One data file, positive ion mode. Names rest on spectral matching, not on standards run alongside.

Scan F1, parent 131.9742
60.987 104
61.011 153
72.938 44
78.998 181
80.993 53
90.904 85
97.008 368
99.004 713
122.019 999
Unknown. It comes off at 79 s.

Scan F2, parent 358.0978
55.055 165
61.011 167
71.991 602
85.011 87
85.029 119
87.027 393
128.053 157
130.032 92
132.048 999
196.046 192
[M+H]+ of C12H23NO7S2; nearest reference CS(=O)CCCCC(=NO)SC1OC(CO)C(O)C(O)C1O, or a close isomer. It comes off at 150 s.
Peaks:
  132.048 C5H10NOS+
  130.032 C5H8NOS+
  128.053 C6H10NS+
  87.027 C4H7S+
  85.011 C4H5S+
  61.011 C2H5S+

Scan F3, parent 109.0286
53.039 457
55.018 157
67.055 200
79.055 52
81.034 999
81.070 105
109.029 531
Ion formula C6H5O2+; adduct and structure open. Confidence 1.00. It comes off at 152 s.
Peaks:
  109.029 C6H5O2+ precursor
  81.034 C5H5O+
  55.018 C3H3O+
  53.039 C4H5+
Chance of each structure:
  27% 1,4-benzoquinone, O=C1C=CC(=O)C=C1 as [M+H]+
  10% 5-Hydroxymethyl-2-furancarboxaldehyde, O=Cc1ccc(CO)o1 as [M+H-H2O]+
  6% 1,2-Benzoquinone, O=C1C=CC=CC1=O as [M+H]+
  57% not listed

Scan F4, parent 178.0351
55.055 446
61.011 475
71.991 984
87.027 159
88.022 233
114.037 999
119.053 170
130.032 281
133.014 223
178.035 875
Ion formula C6H12NOS2+; adduct and structure open. Confidence 1.00. It comes off at 161 s.
Peaks:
  178.035 C6H12NOS2+ precursor
  133.014 C5H9S2+
  130.032 C5H8NOS+
  119.053 C5H11OS+
  114.037 C5H8NS+
  88.022 C3H6NS+
  87.027 C4H7S+
  71.991 C2H2NS+
  61.011 C2H5S+
  55.055 C4H7+

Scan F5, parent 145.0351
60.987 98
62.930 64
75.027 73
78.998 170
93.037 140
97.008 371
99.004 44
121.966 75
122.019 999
Unknown. It comes off at 78 s.

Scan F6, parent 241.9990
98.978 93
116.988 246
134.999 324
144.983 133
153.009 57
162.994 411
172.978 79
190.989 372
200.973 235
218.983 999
Not annotated. It comes off at 121 s.

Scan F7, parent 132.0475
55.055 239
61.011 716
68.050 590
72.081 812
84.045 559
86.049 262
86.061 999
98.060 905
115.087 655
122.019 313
Ion formula C5H10NOS+; adduct and structure open. Confidence 0.99. It comes off at 139 s.
Peaks:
  98.060 C5H8NO+
  86.061 C4H8NO+
  84.045 C4H6NO+
  72.081 C4H10N+
  68.050 C4H6N+
  61.011 C2H5S+
  55.055 C4H7+

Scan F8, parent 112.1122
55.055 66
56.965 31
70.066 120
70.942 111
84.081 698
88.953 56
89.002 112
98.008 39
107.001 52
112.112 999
Ion formula C7H14N+; adduct and structure open. Possibly formed in the source. Confidence 0.96. It comes off at 95 s.
Peaks:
  112.112 C7H14N+ precursor
  84.081 C5H10N+
  70.066 C4H8N+
  55.055 C4H7+

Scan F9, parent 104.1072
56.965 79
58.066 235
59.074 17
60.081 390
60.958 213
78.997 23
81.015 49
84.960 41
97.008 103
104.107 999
Ion formula C5H14NO+; adduct and structure open. Class: Organonitrogen compounds. Confidence 0.98. It comes off at 53 s.
Peaks:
  104.107 C5H14NO+ precursor
  60.081 C3H10N+
  58.066 C3H8N+

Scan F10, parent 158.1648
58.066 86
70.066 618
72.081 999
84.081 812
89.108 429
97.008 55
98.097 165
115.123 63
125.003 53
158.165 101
Ion C8H20N3+, likely [M+H]+ of C8H19N3; structure open. Class: Organonitrogen compounds. Confidence 0.95. It comes off at 126 s.
Peaks:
  158.165 C8H20N3+ precursor
  115.123 C6H15N2+
  98.097 C6H12N+
  89.108 C4H13N2+
  84.081 C5H10N+
  72.081 C4H10N+
  70.066 C4H8N+
  58.066 C3H8N+
Chance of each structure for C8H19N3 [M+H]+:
  15% NCC=CCNCCCCN (in silico)
  3% CNCCCNCC=CCN (in silico)
  82% not listed

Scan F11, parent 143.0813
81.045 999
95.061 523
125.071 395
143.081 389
Ion C6H11N2O2+, likely [M+H]+ of C6H10N2O2; structure open. Confidence 0.98. It comes off at 145 s.
Peaks:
  143.081 C6H11N2O2+ precursor
  125.071 C6H9N2O+
  95.061 C5H7N2+
  81.045 C4H5N2+

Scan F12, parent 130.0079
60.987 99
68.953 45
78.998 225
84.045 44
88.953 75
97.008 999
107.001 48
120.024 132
Unassigned. It comes off at 60 s.

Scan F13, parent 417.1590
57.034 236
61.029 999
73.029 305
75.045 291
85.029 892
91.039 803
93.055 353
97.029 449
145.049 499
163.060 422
Ion C15H29O13+, likely [M+H]+ of C15H28O13; structure open. Class: Glycerolipids. Confidence 0.94. It comes off at 147 s.
Peaks:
  163.060 C6H11O5+
  145.049 C6H9O4+
  97.029 C5H5O2+
  93.055 C3H9O3+
  91.039 C3H7O3+
  85.029 C4H5O2+
  75.045 C3H7O2+
  73.029 C3H5O2+
  61.029 C2H5O2+
  57.034 C3H5O+

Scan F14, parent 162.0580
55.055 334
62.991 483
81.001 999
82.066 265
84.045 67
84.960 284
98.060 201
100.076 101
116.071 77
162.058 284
Ion formula C6H12NO2S+; adduct and structure open. Class: Sulfonyls. Confidence 1.00. It comes off at 147 s.
Peaks:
  162.058 C6H12NO2S+ precursor
  116.071 C5H10NO2+
  100.076 C5H10NO+
  98.060 C5H8NO+
  84.045 C4H6NO+
  82.066 C5H8N+
  81.001 CH5O2S+
  62.991 CH3OS+
  55.055 C4H7+

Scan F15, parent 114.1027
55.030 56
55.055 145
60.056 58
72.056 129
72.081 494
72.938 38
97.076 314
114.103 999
Ion C5H12N3+, likely [M+H]+ of C5H11N3; structure open. Confidence 0.98. It comes off at 124 s.
Peaks:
  114.103 C5H12N3+ precursor
  97.076 C5H9N2+
  72.081 C4H10N+
  55.055 C4H7+
  55.030 C2H3N2+

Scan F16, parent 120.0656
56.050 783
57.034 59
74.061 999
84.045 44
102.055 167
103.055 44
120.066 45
Ion C4H10NO3+, likely [M+H]+ of C4H9NO3; structure open. Class: Carboxylic acids and derivatives. Confidence 1.00. It comes off at 143 s.
Peaks:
  120.066 C4H10NO3+ precursor
  102.055 C4H8NO2+
  84.045 C4H6NO+
  74.061 C3H8NO+
  57.034 C3H5O+
  56.050 C3H6N+
Chance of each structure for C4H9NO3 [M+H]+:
  11% threonine, CC(O)C(N)C(=O)O
  89% not listed

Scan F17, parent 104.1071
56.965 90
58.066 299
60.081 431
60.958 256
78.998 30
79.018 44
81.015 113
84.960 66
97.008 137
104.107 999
Ion formula C5H14NO+; adduct and structure open. Class: Organonitrogen compounds. Confidence 0.98. It comes off at 27 s.
Peaks:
  104.107 C5H14NO+ precursor
  60.081 C3H10N+
  58.066 C3H8N+

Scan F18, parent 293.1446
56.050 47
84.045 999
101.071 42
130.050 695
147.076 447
Ion formula C10H21N4O6+; adduct and structure open. Class: Carboxylic acids and derivatives. Confidence 1.00. It comes off at 132 s.
Peaks:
  147.076 C5H11N2O3+
  130.050 C5H8NO3+
  101.071 C4H9N2O+
  84.045 C4H6NO+
  56.050 C3H6N+
Chance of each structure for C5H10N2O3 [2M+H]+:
  30% Glutamine, NC(=O)CCC(N)C(=O)O
  70% not listed

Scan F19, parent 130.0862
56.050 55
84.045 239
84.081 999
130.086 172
Ion C6H12NO2+, likely [M+H]+ of C6H11NO2; structure open. Class: Carboxylic acids and derivatives. Confidence 0.99. It comes off at 149 s.
Peaks:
  130.086 C6H12NO2+ precursor
  84.081 C5H10N+
  84.045 C4H6NO+
  56.050 C3H6N+
Chance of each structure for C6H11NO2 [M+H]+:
  23% Pipecolic acid, O=C(O)C1CCCCN1
  77% not listed

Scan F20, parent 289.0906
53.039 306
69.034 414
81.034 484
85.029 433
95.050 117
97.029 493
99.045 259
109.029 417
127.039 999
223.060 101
Ion formula C12H17O8+; adduct and structure open. Confidence 1.00. It comes off at 152 s.
Peaks:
  223.060 C11H11O5+
  127.039 C6H7O3+
  109.029 C6H5O2+
  99.045 C5H7O2+
  97.029 C5H5O2+
  95.050 C6H7O+
  85.029 C4H5O2+
  81.034 C5H5O+
  69.034 C4H5O+
  53.039 C4H5+

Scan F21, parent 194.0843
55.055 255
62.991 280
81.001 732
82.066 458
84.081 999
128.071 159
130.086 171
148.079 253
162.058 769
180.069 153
Ion C7H16NO3S+, likely [M+H]+ of C7H15NO3S; structure open. Class: Carboxylic acids and derivatives. Confidence 0.93. It comes off at 153 s.
Peaks:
  180.069 C6H14NO3S+
  162.058 C6H12NO2S+
  148.079 C6H14NOS+
  130.086 C6H12NO2+
  128.071 C6H10NO2+
  84.081 C5H10N+
  82.066 C5H8N+
  81.001 CH5O2S+
  62.991 CH3OS+
  55.055 C4H7+

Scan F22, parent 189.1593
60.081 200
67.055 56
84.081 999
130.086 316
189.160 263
[M+H]+ of Nepsilon,nepsilon,nepsilon-trimethyllysine (C9H20N2O2); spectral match. C[N+](C)(C)CCCCC(N)C(=O)[O-]. (Organic acids and derivatives > Carboxylic acids and derivatives). It comes off at 125 s.
Peaks:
  189.160 C9H21N2O2+ precursor
  130.086 C6H12NO2+
  84.081 C5H10N+
  67.055 C5H7+
  60.081 C3H10N+ protonated trimethylamine

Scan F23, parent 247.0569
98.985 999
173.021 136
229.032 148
Ion C6H16O8P+, likely [M+H]+ of C6H15O8P; structure open. Confidence 0.98. It comes off at 155 s.
Peaks:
  173.021 C3H10O6P+
  98.985 H4O4P+
Chance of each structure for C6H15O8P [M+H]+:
  60% glycero-3-phospho-(1'-glycerol), O=P(O)(OCC(O)CO)OCC(O)CO
  4% O=P(O)(OCC(O)CO)OC(CO)CO
  36% not listed

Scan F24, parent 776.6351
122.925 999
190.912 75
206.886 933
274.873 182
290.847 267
Unknown. It comes off at 126 s.

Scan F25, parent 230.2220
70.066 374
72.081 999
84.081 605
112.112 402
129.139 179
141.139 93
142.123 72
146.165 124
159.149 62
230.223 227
Ion C12H28N3O+, likely [M+H]+ of C12H27N3O; structure open. Confidence 0.96. It comes off at 127 s.
Peaks:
  230.223 C12H28N3O+ precursor
  159.149 C8H19N2O+
  146.165 C7H20N3+
  142.123 C8H16NO+
  141.139 C8H17N2+
  129.139 C7H17N2+
  112.112 C7H14N+
  84.081 C5H10N+
  72.081 C4H10N+
  70.066 C4H8N+

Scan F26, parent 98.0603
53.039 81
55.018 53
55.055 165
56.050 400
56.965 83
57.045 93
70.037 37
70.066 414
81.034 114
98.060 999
Best ion formula, uncertain: C5H8NO+. Possibly formed in the source. Confidence 0.90. It comes off at 158 s.
Peaks:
  98.060 C5H8NO+ precursor
  81.034 C5H5O+
  70.066 C4H8N+
  56.050 C3H6N+
  55.055 C4H7+
  55.018 C3H3O+
  53.039 C4H5+

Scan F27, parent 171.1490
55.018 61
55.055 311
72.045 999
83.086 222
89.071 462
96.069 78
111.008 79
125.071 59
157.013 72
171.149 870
Ion C9H19N2O+, likely [M+H]+ of C9H18N2O; structure open. Confidence 0.93. It comes off at 154 s.
Peaks:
  171.149 C9H19N2O+ precursor
  89.071 C3H9N2O+
  83.086 C6H11+
  72.045 C3H6NO+
  55.055 C4H7+
  55.018 C3H3O+
Chance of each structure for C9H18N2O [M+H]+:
  25% 3-Cyclohexyl-1,1-dimethylurea, CN(C)C(=O)NC1CCCCC1
  75% not listed

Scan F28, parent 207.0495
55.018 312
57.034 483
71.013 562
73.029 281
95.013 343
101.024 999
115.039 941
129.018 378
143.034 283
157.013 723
Ion C7H11O7+, likely [M+H]+ of C7H10O7; structure open. Confidence 0.79. It comes off at 149 s.
Peaks:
  157.013 C6H5O5+
  143.034 C6H7O4+
  129.018 C5H5O4+
  115.039 C5H7O3+
  101.024 C4H5O3+
  95.013 C5H3O2+
  73.029 C3H5O2+
  71.013 C3H3O2+
  57.034 C3H5O+
  55.018 C3H3O+

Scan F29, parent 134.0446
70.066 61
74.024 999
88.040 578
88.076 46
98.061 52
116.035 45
Neutral formula C4H7NO4 ([M+H]+); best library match Aspartic acid, SMILES NC(CC(=O)O)C(=O)O. Class: Carboxylic acids and derivatives. It comes off at 141 s.
Peaks:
  116.035 C4H6NO3+
  88.040 C3H6NO2+
  74.024 C2H4NO2+

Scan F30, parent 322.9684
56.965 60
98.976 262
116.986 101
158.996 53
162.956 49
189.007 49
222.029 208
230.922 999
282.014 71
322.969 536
Unknown. It comes off at 137 s.

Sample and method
Species: Arabidopsis thaliana
Acquired on: Q Exactive
Time: 6 h after wounding
Material: leaves
Method: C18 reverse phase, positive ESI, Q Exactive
Genotype: sulfotransferase 2a mutant
Extract: methanol-water (1:1)
Treatment: wounding
Setting: far-red enriched light
Dataset: Athaliana WT mutant 0-6h positive mode
